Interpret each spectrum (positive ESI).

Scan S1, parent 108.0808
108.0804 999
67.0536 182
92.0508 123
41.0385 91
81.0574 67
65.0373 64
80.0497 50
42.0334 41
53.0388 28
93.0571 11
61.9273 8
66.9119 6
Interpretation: Composition C7H10N+; not identified further.
Peak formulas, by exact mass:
- m/z 108.0804 precursor
- m/z 80.0497 C5H6N+
- m/z 67.0536 C5H7+
- m/z 53.0388 C4H5+
- m/z 42.0334 C2H4N+
- m/z 41.0385 C3H5+

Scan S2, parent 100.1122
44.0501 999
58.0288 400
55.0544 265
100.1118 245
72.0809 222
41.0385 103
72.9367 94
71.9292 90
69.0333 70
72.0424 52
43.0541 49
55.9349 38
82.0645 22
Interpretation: Likely formula C6H13N ([M+H]+, ion C6H14N+).
Peak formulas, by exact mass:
- m/z 100.1118 precursor
- m/z 72.0809 C4H10N+
- m/z 55.0544 C4H7+
- m/z 44.0501 C2H6N+
- m/z 43.0541 C3H7+
- m/z 41.0385 C3H5+
Ranked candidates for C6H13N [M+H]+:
- CC1CCCCN1: 13%
- Cyclohexylamine, NC1CCCCC1: 6%
- 2,5-dimethylpyrrolidine, CC1CCC(C)N1: 3%
- other: 78%

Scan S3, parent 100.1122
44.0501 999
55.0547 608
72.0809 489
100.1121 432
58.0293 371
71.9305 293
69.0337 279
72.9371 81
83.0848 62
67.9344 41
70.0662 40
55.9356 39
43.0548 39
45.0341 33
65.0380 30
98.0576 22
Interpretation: Likely formula C6H13N ([M+H]+, ion C6H14N+).
Peak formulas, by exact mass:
- m/z 100.1121 precursor
- m/z 83.0848 C6H11+
- m/z 72.0809 C4H10N+
- m/z 55.0547 C4H7+
- m/z 44.0501 C2H6N+
Ranked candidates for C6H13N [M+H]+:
- CC1CCCCN1: 13%
- Cyclohexylamine, NC1CCCCC1: 6%
- 2,5-dimethylpyrrolidine, CC1CCC(C)N1: 3%
- other: 78%

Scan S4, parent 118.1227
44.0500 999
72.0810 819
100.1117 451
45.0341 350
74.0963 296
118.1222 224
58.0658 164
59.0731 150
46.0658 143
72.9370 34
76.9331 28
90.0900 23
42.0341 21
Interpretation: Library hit: N,N-Diethylethanolamine; C6H15NO; [M+H]+; CCN(CC)CCO. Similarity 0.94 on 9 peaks.
Peak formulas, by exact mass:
- m/z 118.1222 precursor
- m/z 100.1117 C6H14N+
- m/z 74.0963 C4H12N+
- m/z 72.0810 C4H10N+
- m/z 58.0658 C3H8N+
- m/z 46.0658 C2H8N+
- m/z 45.0341 C2H5O+
- m/z 44.0500 C2H6N+

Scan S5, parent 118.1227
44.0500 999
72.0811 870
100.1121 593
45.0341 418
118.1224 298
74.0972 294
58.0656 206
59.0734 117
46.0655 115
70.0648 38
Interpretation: N,N-Diethylethanolamine, C6H15NO, [M+H]+, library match (level 2). SMILES CCN(CC)CCO. Belongs to Organic nitrogen compounds / Organonitrogen compounds. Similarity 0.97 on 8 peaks.
Peak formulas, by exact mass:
- m/z 118.1224 precursor
- m/z 100.1121 C6H14N+
- m/z 74.0972 C4H12N+
- m/z 72.0811 C4H10N+
- m/z 70.0648 C4H8N+
- m/z 58.0656 C3H8N+
- m/z 46.0655 C2H8N+
- m/z 45.0341 C2H5O+
- m/z 44.0500 C2H6N+

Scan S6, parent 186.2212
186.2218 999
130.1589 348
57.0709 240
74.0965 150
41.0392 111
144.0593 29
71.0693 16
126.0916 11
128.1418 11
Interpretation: Composition C12H28N+; not identified further. Class: Organonitrogen compounds.
Peak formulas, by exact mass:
- m/z 186.2218 precursor
- m/z 130.1589 C8H20N+
- m/z 74.0965 C4H12N+
- m/z 41.0392 C3H5+

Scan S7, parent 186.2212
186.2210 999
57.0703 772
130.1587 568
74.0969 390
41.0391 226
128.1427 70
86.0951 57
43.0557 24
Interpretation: [M+H]+ of Tributylamine (C12H27N); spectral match. CCCCN(CCCC)CCCC. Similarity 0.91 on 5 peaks.
Peak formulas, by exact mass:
- m/z 186.2210 precursor
- m/z 130.1587 C8H20N+
- m/z 128.1427 C8H18N+
- m/z 74.0969 C4H12N+
- m/z 57.0703 C4H9+

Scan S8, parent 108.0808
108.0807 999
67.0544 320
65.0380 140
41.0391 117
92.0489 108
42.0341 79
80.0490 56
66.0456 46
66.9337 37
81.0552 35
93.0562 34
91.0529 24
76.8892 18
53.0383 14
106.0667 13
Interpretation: Level 2: 2,6-Dimethylpyridine | C7H9N | [M+H]+ | Cc1cccc(C)n1. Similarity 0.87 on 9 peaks.
Peak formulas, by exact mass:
- m/z 108.0807 precursor
- m/z 93.0562 C6H7N+•
- m/z 92.0489 C6H6N+
- m/z 80.0490 C5H6N+
- m/z 67.0544 C5H7+
- m/z 65.0380 C5H5+
- m/z 42.0341 C2H4N+
- m/z 41.0391 C3H5+

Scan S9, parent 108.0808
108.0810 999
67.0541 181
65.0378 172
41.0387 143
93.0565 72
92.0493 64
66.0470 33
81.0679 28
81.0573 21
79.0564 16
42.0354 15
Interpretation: Neutral formula C7H9N ([M+H]+); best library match 2,6-Dimethylpyridine, SMILES Cc1cccc(C)n1. Stereochemistry is not determined. Belongs to Organoheterocyclic compounds > Pyridines and derivatives. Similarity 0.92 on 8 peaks.
Peak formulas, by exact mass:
- m/z 108.0810 precursor
- m/z 93.0565 C6H7N+•
- m/z 92.0493 C6H6N+
- m/z 67.0541 C5H7+
- m/z 65.0378 C5H5+
- m/z 41.0387 C3H5+

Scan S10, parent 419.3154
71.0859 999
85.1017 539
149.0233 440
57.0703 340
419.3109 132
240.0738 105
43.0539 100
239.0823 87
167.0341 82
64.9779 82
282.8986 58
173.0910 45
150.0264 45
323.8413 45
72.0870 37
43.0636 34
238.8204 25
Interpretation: [M+H]+, C26H42O4, CC(CCOC(=O)c1ccccc1C(=O)OCCC(C)CC(C)(C)C)CC(C)(C)C, Bis(3,5,5-trimethylhexyl) phthalate [level 2] Ambiguous: Maxacalcitol (C=C1C(=CC=C2CCCC3(C)C2CCC3C(C)OCCC(C)(C)O)CC(O)CC1O) fits too. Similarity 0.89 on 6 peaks.
Peak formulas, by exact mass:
- m/z 419.3109 precursor
- m/z 167.0341 C8H7O4+
- m/z 149.0233 C8H5O3+
- m/z 85.1017 C6H13+
- m/z 71.0859 C5H11+
- m/z 57.0703 C4H9+
- m/z 43.0539 C3H7+

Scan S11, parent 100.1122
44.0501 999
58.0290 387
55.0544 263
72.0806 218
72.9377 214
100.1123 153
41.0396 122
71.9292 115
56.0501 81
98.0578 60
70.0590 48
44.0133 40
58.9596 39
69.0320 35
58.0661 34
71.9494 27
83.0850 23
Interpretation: Likely formula C6H13N ([M+H]+, ion C6H14N+).
Peak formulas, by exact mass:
- m/z 100.1123 precursor
- m/z 72.0806 C4H10N+
- m/z 56.0501 C3H6N+
- m/z 55.0544 C4H7+
- m/z 44.0501 C2H6N+
Ranked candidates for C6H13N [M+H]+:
- CC1CCCCN1: 13%
- Cyclohexylamine, NC1CCCCC1: 6%
- 2,5-dimethylpyrrolidine, CC1CCC(C)N1: 3%
- other: 78%

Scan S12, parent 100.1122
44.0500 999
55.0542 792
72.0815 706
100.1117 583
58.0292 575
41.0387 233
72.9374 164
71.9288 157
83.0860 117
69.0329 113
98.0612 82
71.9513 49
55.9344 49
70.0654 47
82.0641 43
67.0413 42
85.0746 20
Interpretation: Likely formula C6H13N ([M+H]+, ion C6H14N+).
Peak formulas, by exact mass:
- m/z 100.1117 precursor
- m/z 83.0860 C6H11+
- m/z 72.0815 C4H10N+
- m/z 70.0654 C4H8N+
- m/z 55.0542 C4H7+
- m/z 44.0500 C2H6N+
- m/z 41.0387 C3H5+
Ranked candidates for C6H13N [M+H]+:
- CC1CCCCN1: 13%
- Cyclohexylamine, NC1CCCCC1: 6%
- 2,5-dimethylpyrrolidine, CC1CCC(C)N1: 3%
- other: 78%

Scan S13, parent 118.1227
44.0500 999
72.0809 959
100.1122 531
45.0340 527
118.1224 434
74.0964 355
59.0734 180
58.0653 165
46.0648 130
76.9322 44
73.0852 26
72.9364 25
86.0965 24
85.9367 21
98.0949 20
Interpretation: [M+H]+ of N,N-Diethylethanolamine (C6H15NO); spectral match. CCN(CC)CCO Regioisomers cannot be ruled out by MS2. Class: Organic nitrogen compounds > Organonitrogen compounds. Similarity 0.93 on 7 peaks.
Peak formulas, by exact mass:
- m/z 118.1224 precursor
- m/z 100.1122 C6H14N+
- m/z 74.0964 C4H12N+
- m/z 72.0809 C4H10N+
- m/z 58.0653 C3H8N+
- m/z 46.0648 C2H8N+
- m/z 45.0340 C2H5O+
- m/z 44.0500 C2H6N+

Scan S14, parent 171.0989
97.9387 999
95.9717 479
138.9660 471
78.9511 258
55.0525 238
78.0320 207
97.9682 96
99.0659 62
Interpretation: Unassigned.

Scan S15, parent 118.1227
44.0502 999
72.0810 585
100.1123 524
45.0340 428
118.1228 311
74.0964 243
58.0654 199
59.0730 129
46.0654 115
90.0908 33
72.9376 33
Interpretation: Putatively N,N-Diethylethanolamine (C6H15NO, [M+H]+): CCN(CC)CCO Isomers are not excluded. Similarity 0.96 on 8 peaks.
Peak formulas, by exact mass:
- m/z 118.1228 precursor
- m/z 100.1123 C6H14N+
- m/z 74.0964 C4H12N+
- m/z 72.0810 C4H10N+
- m/z 58.0654 C3H8N+
- m/z 46.0654 C2H8N+
- m/z 45.0340 C2H5O+
- m/z 44.0502 C2H6N+

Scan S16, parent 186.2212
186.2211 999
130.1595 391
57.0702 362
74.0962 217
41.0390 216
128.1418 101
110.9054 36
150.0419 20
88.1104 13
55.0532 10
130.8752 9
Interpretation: Composition C12H28N+; not identified further. Class: Organonitrogen compounds.
Peak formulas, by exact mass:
- m/z 186.2211 precursor
- m/z 130.1595 C8H20N+
- m/z 74.0962 C4H12N+
- m/z 57.0702 C4H9+
- m/z 41.0390 C3H5+

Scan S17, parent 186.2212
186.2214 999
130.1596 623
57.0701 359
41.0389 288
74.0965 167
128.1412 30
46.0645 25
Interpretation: Composition C12H28N+; not identified further. Class: Organonitrogen compounds.
Peak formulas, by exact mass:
- m/z 186.2214 precursor
- m/z 130.1596 C8H20N+
- m/z 74.0965 C4H12N+
- m/z 57.0701 C4H9+
- m/z 41.0389 C3H5+

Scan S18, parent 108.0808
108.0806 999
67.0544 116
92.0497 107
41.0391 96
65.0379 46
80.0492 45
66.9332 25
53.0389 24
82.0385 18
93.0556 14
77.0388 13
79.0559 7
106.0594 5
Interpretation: Level 3: C7H9N | [M+H]+ | 2,6-Dimethylpyridine or isomer | Cc1cccc(C)n1. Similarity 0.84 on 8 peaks.
Peak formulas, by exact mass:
- m/z 108.0806 precursor
- m/z 92.0497 C6H6N+
- m/z 80.0492 C5H6N+
- m/z 67.0544 C5H7+
- m/z 65.0379 C5H5+
- m/z 41.0391 C3H5+

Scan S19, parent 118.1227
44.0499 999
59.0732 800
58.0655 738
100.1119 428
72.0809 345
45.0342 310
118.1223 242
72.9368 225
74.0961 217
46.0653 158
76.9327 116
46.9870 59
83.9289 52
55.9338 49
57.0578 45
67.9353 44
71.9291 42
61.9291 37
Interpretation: Level 3: C6H15NO | [M+H]+ | N,N-Diethylethanolamine or isomer | CCN(CC)CCO. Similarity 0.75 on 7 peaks.
Peak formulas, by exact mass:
- m/z 118.1223 precursor
- m/z 100.1119 C6H14N+
- m/z 74.0961 C4H12N+
- m/z 72.0809 C4H10N+
- m/z 58.0655 C3H8N+
- m/z 46.0653 C2H8N+
- m/z 45.0342 C2H5O+
- m/z 44.0499 C2H6N+

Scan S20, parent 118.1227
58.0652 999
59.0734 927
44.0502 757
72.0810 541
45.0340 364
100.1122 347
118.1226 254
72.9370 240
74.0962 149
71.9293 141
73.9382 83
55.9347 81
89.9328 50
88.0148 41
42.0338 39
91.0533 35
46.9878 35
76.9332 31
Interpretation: Formula C6H15NO, ion [M+H]+. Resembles N,N-Diethylethanolamine (CCN(CC)CCO) but not peak for peak; possibly an isomer. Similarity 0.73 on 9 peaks.
Peak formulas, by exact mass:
- m/z 118.1226 precursor
- m/z 100.1122 C6H14N+
- m/z 74.0962 C4H12N+
- m/z 72.0810 C4H10N+
- m/z 58.0652 C3H8N+
- m/z 45.0340 C2H5O+
- m/z 44.0502 C2H6N+

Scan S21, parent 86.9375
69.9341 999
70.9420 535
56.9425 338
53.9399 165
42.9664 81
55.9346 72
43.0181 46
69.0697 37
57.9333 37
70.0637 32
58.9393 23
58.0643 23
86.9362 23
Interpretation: Unassigned.

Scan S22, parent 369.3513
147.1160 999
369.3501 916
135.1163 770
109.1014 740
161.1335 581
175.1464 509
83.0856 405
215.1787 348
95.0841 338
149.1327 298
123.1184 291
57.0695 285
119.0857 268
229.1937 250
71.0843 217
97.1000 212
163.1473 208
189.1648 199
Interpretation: Composition C27H45+; not identified further. Class: Steroids and steroid derivatives.
Peak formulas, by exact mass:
- m/z 369.3501 precursor
- m/z 229.1937 C17H25+
- m/z 215.1787 C16H23+
- m/z 163.1473 C12H19+
- m/z 149.1327 C11H17+
- m/z 147.1160 C11H15+
- m/z 135.1163 C10H15+
- m/z 119.0857 C9H11+
- m/z 109.1014 C8H13+
- m/z 97.1000 C7H13+
- m/z 83.0856 C6H11+
- m/z 57.0695 C4H9+

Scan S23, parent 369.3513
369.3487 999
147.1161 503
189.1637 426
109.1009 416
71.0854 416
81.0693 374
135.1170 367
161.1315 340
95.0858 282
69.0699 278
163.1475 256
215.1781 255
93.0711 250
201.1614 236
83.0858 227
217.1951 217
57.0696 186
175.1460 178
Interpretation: Composition C27H45+; not identified further. Class: Steroids and steroid derivatives.
Peak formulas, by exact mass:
- m/z 369.3487 precursor
- m/z 217.1951 C16H25+
- m/z 215.1781 C16H23+
- m/z 189.1637 C14H21+
- m/z 163.1475 C12H19+
- m/z 161.1315 C12H17+
- m/z 147.1161 C11H15+
- m/z 135.1170 C10H15+
- m/z 109.1009 C8H13+
- m/z 95.0858 C7H11+
- m/z 83.0858 C6H11+
- m/z 81.0693 C6H9+
- m/z 71.0854 C5H11+
- m/z 69.0699 C5H9+
- m/z 57.0696 C4H9+

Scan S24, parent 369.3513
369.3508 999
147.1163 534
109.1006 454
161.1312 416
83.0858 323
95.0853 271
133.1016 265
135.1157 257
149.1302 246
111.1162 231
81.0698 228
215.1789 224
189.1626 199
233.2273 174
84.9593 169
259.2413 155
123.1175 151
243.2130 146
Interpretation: Composition C27H45+; not identified further.
Peak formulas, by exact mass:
- m/z 369.3508 precursor
- m/z 259.2413 C19H31+
- m/z 215.1789 C16H23+
- m/z 189.1626 C14H21+
- m/z 161.1312 C12H17+
- m/z 147.1163 C11H15+
- m/z 135.1157 C10H15+
- m/z 133.1016 C10H13+
- m/z 123.1175 C9H15+
- m/z 111.1162 C8H15+
- m/z 109.1006 C8H13+
- m/z 95.0853 C7H11+
- m/z 83.0858 C6H11+
- m/z 81.0698 C6H9+

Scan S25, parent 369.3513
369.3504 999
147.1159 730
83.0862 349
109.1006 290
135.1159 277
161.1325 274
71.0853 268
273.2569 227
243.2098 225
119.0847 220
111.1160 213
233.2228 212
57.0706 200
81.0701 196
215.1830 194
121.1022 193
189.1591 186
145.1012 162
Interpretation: Composition C27H45+; not identified further.
Peak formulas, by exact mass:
- m/z 369.3504 precursor
- m/z 273.2569 C20H33+
- m/z 243.2098 C18H27+
- m/z 161.1325 C12H17+
- m/z 147.1159 C11H15+
- m/z 145.1012 C11H13+
- m/z 135.1159 C10H15+
- m/z 119.0847 C9H11+
- m/z 111.1160 C8H15+
- m/z 109.1006 C8H13+
- m/z 83.0862 C6H11+
- m/z 81.0701 C6H9+
- m/z 71.0853 C5H11+
- m/z 57.0706 C4H9+
Ranked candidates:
- Cholesterol, CC(C)CCCC(C)C1CCC2C3CC=C4CC(O)CCC4(C)C3CCC12C as [M+H-H2O]+: 20%
- 9,10-seco-5,7,10(19)-cholestatriene, C=C1CCCCC1=CC=C1CCCC2(C)C1CCC2C(C)CCCC(C)C as [M+H]+: 8%
- 5alpha-cholest-7-en-3beta-ol, CC(C)CCCC(C)C1CCC2C3=CCC4CC(O)CCC4(C)C3CCC21C as [M+H-H2O]+: 7%
- other: 65%

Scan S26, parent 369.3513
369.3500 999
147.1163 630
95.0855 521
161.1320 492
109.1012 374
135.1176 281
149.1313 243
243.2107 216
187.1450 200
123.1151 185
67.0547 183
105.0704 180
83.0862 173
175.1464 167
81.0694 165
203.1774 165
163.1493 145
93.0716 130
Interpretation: Composition C27H45+; not identified further.
Peak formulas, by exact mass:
- m/z 369.3500 precursor
- m/z 243.2107 C18H27+
- m/z 161.1320 C12H17+
- m/z 149.1313 C11H17+
- m/z 147.1163 C11H15+
- m/z 109.1012 C8H13+
- m/z 105.0704 C8H9+
- m/z 95.0855 C7H11+
- m/z 83.0862 C6H11+
- m/z 81.0694 C6H9+
- m/z 67.0547 C5H7+

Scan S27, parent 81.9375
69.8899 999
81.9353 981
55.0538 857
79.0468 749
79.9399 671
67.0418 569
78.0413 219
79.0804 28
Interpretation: No annotation.

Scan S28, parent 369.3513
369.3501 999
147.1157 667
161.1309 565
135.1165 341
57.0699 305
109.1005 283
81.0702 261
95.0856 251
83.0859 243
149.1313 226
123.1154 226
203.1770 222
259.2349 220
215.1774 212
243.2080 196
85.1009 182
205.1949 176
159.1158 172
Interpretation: Composition C27H45+; not identified further.
Peak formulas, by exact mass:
- m/z 369.3501 precursor
- m/z 205.1949 C15H25+
- m/z 159.1158 C12H15+
- m/z 149.1313 C11H17+
- m/z 147.1157 C11H15+
- m/z 135.1165 C10H15+
- m/z 109.1005 C8H13+
- m/z 95.0856 C7H11+
- m/z 85.1009 C6H13+
- m/z 83.0859 C6H11+
- m/z 81.0702 C6H9+
- m/z 57.0699 C4H9+

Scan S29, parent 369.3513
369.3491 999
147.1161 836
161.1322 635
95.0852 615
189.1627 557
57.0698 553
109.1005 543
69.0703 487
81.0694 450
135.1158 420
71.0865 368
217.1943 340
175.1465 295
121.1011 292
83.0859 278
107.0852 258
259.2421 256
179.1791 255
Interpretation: Composition C27H45+; not identified further. Class: Steroids and steroid derivatives.
Peak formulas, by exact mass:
- m/z 369.3491 precursor
- m/z 259.2421 C19H31+
- m/z 217.1943 C16H25+
- m/z 189.1627 C14H21+
- m/z 179.1791 C13H23+
- m/z 161.1322 C12H17+
- m/z 147.1161 C11H15+
- m/z 135.1158 C10H15+
- m/z 121.1011 C9H13+
- m/z 109.1005 C8H13+
- m/z 107.0852 C8H11+
- m/z 95.0852 C7H11+
- m/z 83.0859 C6H11+
- m/z 81.0694 C6H9+
- m/z 69.0703 C5H9+
- m/z 57.0698 C4H9+

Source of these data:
Organism or sample type: Homo sapiens
Acquired on: 6545 Q-TOF LC/MS
Project: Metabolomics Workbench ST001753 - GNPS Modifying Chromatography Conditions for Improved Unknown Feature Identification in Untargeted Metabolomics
Tags: GNPS
